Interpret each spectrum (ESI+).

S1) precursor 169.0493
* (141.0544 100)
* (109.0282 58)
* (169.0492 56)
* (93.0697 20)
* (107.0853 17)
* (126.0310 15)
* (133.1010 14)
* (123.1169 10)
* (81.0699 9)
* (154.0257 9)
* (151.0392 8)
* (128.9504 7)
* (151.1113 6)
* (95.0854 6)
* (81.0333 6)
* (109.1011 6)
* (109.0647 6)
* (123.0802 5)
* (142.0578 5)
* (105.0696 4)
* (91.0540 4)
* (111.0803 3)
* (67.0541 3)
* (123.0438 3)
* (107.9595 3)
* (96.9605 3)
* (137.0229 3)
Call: Ion C8H9O4+, likely [M+H]+ of C8H8O4; structure open. (p = 0.99). Observed at 7.1 min.
Fragment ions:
  81.0333 C5H5O+
  81.0699 C6H9+
  109.0282 C6H5O2+
  126.0310 C6H6O3+•
  141.0544 C7H9O3+
  151.0392 C8H7O3+
  169.0492 precursor
Chance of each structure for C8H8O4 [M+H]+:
  0.16 2,6-Dimethoxyquinone, COC1=CC(=O)C=C(OC)C1=O
  0.10 2,5-Dimethoxy-1,4-benzoquinone, COC1=CC(=O)C(OC)=CC1=O
  0.04 4,5-dimethoxycyclohexa-3,5-diene-1,2-dione, COC1=CC(=O)C(=O)C=C1OC
  0.04 3,5-dimethoxycyclohexa-3,5-diene-1,2-dione, COC1=CC(=O)C(=O)C(OC)=C1
  0.66 none of these

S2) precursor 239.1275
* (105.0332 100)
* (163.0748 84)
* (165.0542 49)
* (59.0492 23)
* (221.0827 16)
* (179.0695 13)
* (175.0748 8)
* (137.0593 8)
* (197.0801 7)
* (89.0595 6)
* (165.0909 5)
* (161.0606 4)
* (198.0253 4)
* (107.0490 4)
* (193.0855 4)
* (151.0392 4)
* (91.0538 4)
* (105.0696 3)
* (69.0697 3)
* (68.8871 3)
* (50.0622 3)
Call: Ion C13H19O4+, likely [M+H]+ of C13H18O4; structure open. (p = 0.93). Observed at 7.1 min.
Fragment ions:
  59.0492 C3H7O+
  89.0595 C4H9O2+
  91.0538 C7H7+
  105.0332 C7H5O+
  107.0490 C7H7O+
  137.0593 C8H9O2+
  151.0392 C8H7O3+
  163.0748 C10H11O2+
  165.0542 C9H9O3+
  165.0909 C10H13O2+
  175.0748 C11H11O2+
  179.0695 C10H11O3+
  193.0855 C11H13O3+
  197.0801 C10H13O4+
Chance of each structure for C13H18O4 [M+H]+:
  0.14 2-[2-(2-methoxyethoxy)ethoxy]-1-phenylethanone, COCCOCCOCC(=O)c1ccccc1
  0.09 1-(2-hydroxypropoxy)propan-2-yl benzoate, CC(O)COCC(C)OC(=O)c1ccccc1
  0.77 none of these

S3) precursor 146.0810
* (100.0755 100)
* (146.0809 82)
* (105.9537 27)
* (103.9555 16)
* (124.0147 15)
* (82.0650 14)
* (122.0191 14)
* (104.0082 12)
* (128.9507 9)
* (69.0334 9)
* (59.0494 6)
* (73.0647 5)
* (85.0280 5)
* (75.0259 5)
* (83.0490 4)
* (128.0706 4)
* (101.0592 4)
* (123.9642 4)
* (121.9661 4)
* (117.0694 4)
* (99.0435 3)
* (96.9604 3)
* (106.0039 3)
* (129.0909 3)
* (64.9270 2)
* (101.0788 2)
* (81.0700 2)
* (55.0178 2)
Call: Ion C6H12NO3+, likely [M+H]+ of C6H11NO3; structure open. Class: Carboxylic acids and derivatives. (p = 0.96). Observed at 7.1 min.
Fragment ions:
  59.0494 C3H7O+
  69.0334 C4H5O+
  73.0647 C4H9O+
  82.0650 C5H8N+
  83.0490 C5H7O+
  85.0280 C4H5O2+
  100.0755 C5H10NO+
  128.0706 C6H10NO2+
  146.0809 precursor
Chance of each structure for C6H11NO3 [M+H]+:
  0.05 CN1CC(O)CC1C(=O)O
  0.05 O=C(O)C1CCC(O)CN1
  0.03 O=C(O)C1CC(O)CCN1
  0.87 none of these

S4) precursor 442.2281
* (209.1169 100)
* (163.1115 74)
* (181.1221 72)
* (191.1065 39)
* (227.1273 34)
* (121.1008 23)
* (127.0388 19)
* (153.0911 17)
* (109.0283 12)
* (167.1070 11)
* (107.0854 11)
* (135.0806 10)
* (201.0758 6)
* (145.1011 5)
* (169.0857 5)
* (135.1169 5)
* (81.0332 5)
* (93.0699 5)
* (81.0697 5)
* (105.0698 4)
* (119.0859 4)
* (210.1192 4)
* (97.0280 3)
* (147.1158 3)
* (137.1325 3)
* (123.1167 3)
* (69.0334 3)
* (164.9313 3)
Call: Ion C18H36NO11+, likely [M+NH4]+ of C18H32O11; structure open. (p = 0.93). Observed at 7.1 min.
Fragment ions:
  81.0332 C5H5O+
  81.0697 C6H9+
  93.0699 C7H9+
  105.0698 C8H9+
  107.0854 C8H11+
  109.0283 C6H5O2+
  119.0859 C9H11+
  121.1008 C9H13+
  127.0388 C6H7O3+
  135.0806 C9H11O+
  135.1169 C10H15+
  145.1011 C11H13+
  153.0911 C9H13O2+
  163.1115 C11H15O+
  167.1070 C10H15O2+
  169.0857 C9H13O3+
  181.1221 C11H17O2+
  191.1065 C12H15O2+
  201.0758 C9H13O5+
  209.1169 C12H17O3+
  227.1273 C12H19O4+

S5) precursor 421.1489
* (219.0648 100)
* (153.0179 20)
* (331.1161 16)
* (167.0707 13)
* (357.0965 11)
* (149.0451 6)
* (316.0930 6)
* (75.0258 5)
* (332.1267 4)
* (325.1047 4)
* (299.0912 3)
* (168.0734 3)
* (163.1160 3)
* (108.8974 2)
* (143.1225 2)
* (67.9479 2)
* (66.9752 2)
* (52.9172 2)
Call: Ion C21H25O9+, likely [M+H]+ of C21H24O9; structure open. (p = 0.71). Observed at 7.0 min.
Fragment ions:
  149.0451 C5H9O5+
  153.0179 C7H5O4+
  167.0707 C9H11O3+
  219.0648 C12H11O4+
  331.1161 C18H19O6+
  357.0965 C19H17O7+

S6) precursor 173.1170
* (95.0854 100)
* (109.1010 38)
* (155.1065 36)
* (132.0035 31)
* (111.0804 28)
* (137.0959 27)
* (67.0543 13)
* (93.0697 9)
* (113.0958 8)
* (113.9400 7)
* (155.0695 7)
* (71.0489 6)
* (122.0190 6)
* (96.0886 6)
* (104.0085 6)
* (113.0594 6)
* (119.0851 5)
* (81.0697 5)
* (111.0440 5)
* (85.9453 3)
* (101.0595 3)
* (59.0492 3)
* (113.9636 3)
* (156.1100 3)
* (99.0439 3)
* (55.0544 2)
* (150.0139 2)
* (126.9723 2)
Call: Level 3: related to the [M+H]+ ion of gamma-Decalactone, CCCCCCC1CCC(=O)O1, with +O -CH2 (+1.9793 Da). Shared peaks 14, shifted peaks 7. Likely C9H16O3, observed as [M+H]+. The scaffold is a hypothesis. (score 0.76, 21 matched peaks). Observed at 7.0 min.
Fragment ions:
  55.0544 C4H7+
  59.0492 C3H7O+
  67.0543 C5H7+
  71.0489 C4H7O+
  81.0697 C6H9+
  93.0697 C7H9+
  95.0854 C7H11+
  99.0439 C5H7O2+
  101.0595 C5H9O2+
  109.1010 C8H13+
  111.0440 C6H7O2+
  111.0804 C7H11O+
  113.0594 C6H9O2+
  113.0958 C7H13O+
  119.0851 C9H11+
  137.0959 C9H13O+
  155.1065 C9H15O2+

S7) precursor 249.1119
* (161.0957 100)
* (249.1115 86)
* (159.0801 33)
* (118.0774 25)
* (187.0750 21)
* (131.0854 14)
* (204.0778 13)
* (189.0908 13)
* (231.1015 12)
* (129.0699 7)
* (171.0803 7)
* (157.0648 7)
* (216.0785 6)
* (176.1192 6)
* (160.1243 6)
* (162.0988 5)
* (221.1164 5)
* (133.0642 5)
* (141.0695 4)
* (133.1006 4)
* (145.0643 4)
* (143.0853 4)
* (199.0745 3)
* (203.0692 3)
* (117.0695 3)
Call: Composition C14H17O4+; not identified further. (p = 0.99). Observed at 7.0 min.
Fragment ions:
  118.0774 C9H10+•
  129.0699 C10H9+
  131.0854 C10H11+
  133.0642 C9H9O+
  141.0695 C11H9+
  157.0648 C11H9O+
  159.0801 C11H11O+
  161.0957 C11H13O+
  171.0803 C12H11O+
  187.0750 C12H11O2+
  189.0908 C12H13O2+
  204.0778 C12H12O3+•
  221.1164 C13H17O3+
  231.1015 C14H15O3+
  249.1115 precursor

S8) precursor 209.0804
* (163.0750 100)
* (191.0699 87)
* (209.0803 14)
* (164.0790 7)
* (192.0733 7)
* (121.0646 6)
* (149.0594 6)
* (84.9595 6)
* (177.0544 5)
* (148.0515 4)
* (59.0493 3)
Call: Composition C11H13O4+; not identified further. Class: Benzopyrans. (p = 1.00). Observed at 7.0 min.
Fragment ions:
  121.0646 C8H9O+
  149.0594 C9H9O2+
  163.0750 C10H11O2+
  177.0544 C10H9O3+
  191.0699 C11H11O3+
  209.0803 precursor

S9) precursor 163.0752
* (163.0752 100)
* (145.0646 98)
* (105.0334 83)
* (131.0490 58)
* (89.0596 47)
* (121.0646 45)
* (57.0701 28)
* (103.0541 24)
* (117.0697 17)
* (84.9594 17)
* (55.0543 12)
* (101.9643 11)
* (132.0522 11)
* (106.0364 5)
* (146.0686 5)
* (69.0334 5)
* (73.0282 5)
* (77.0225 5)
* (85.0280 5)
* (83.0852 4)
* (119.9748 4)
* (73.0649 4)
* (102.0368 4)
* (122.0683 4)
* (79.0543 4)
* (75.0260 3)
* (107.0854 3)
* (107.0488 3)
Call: Composition C10H11O2+; not identified further. Possibly formed in the source. (p = 1.00). Observed at 7.0 min.
Fragment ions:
  55.0543 C4H7+
  69.0334 C4H5O+
  73.0282 C3H5O2+
  85.0280 C4H5O2+
  103.0541 C8H7+
  105.0334 C7H5O+
  117.0697 C9H9+
  121.0646 C8H9O+
  131.0490 C9H7O+
  145.0646 C10H9O+
  163.0752 precursor

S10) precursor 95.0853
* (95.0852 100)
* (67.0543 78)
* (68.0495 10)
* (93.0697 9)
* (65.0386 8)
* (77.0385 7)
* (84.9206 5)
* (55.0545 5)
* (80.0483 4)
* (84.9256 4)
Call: Composition C7H11+; not identified further. (p = 1.00). Observed at 7.0 min.
Fragment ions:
  55.0545 C4H7+
  65.0386 C5H5+
  67.0543 C5H7+
  95.0852 precursor

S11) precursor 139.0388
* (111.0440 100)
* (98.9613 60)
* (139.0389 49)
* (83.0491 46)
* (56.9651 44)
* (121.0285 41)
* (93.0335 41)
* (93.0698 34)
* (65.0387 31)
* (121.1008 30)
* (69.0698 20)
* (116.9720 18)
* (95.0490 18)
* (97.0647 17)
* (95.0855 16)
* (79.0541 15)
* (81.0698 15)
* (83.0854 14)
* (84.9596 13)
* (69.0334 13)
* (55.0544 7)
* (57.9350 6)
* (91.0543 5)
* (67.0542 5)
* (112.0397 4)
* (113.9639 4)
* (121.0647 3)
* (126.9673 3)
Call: Composition C7H7O3+; not identified further. (p = 1.00). Observed at 7.0 min.
Fragment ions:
  55.0544 C4H7+
  65.0387 C5H5+
  67.0542 C5H7+
  69.0334 C4H5O+
  83.0491 C5H7O+
  93.0335 C6H5O+
  95.0490 C6H7O+
  111.0440 C6H7O2+
  121.0285 C7H5O2+
  139.0389 precursor

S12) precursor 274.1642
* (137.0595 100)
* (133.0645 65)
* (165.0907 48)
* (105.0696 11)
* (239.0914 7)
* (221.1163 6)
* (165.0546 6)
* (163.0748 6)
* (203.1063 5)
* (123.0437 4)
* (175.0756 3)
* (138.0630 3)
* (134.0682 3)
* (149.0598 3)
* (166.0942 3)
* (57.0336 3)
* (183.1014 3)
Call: Ion C13H24NO5+, likely [M+NH4]+ of C13H20O5; structure open. (p = 0.99). Observed at 7.1 min.
Fragment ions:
  105.0696 C8H9+
  123.0437 C7H7O2+
  133.0645 C9H9O+
  137.0595 C8H9O2+
  163.0748 C10H11O2+
  165.0907 C10H13O2+
  203.1063 C13H15O2+
  221.1163 C13H17O3+
Chance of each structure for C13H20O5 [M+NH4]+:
  0.34 2-[4-(3-Hydroxypropyl)-2-methoxyphenoxy]-1,3-propanediol, COc1cc(CCCO)ccc1OC(CO)CO
  0.66 none of these

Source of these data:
The study covers: Bacteria, Fungi
Acquired on: Q Exactive Plus
Study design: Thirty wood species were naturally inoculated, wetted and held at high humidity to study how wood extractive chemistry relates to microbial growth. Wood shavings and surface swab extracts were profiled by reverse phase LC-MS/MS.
Extract: 50% methanol soak
Material: wood shavings extract
Method: reverse phase LC-MS/MS, Q Exactive Plus
Project: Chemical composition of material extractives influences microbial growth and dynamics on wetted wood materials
